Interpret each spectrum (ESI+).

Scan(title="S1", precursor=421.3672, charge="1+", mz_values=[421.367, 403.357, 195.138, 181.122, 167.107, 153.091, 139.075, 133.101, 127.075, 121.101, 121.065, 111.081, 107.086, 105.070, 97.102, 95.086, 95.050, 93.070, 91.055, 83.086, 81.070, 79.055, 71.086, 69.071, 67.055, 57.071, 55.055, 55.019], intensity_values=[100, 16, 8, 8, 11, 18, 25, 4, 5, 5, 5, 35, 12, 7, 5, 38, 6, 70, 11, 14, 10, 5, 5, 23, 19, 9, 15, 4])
The ion is C27H49O3+. Collision energy 27.5.

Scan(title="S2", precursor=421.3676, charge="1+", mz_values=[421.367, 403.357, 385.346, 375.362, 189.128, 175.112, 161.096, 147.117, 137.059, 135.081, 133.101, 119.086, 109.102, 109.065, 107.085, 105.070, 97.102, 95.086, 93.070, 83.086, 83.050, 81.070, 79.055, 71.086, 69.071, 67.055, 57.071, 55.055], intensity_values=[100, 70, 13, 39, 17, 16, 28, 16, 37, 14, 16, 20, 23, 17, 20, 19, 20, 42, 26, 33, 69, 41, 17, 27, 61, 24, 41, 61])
The ion is C27H49O3+. Collision energy 27.5.

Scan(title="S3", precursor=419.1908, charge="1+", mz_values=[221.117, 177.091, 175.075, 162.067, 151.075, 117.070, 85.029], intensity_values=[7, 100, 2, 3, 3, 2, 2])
Formula C19H30O10 ([M+H]+), rings plus double bonds: 5. No structure assigned. Collision energy 27.5.

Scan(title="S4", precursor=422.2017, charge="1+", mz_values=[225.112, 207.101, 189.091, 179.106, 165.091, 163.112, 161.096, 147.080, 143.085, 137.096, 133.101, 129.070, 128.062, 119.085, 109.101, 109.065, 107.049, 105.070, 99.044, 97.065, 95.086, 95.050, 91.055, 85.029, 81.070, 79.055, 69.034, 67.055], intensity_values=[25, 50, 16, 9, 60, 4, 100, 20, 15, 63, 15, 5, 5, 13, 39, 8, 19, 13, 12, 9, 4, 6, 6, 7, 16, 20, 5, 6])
Ion C18H32NO10+, likely [M+NH4]+ of C18H28O10; structure open. Collision energy 27.5.
Chance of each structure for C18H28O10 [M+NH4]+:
CC(=CC=CCC(C)C(O)CC(=O)O)C(=O)OC1OC(CO)C(O)C(O)C1O 0.06
CC(=CC=CCC(C)C(CC(=O)O)OC1OC(CO)C(O)C(O)C1O)C(=O)O 0.04
none of these 0.90

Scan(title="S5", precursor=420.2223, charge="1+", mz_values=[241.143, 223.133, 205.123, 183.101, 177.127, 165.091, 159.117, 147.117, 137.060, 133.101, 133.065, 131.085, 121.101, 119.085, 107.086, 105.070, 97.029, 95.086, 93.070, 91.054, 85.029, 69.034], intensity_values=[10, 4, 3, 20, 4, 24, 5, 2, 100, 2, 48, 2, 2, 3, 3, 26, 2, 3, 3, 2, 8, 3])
Ion C19H34NO9+, likely [M+NH4]+ of C19H30O9; structure open. Class: Organooxygen compounds. Collision energy 27.5.

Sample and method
Source given for the study: Illicium henryi
MS platform: Q Exactive
Title: Reference metabolome of Illicium henryi, several tissues, redundant spectra removed
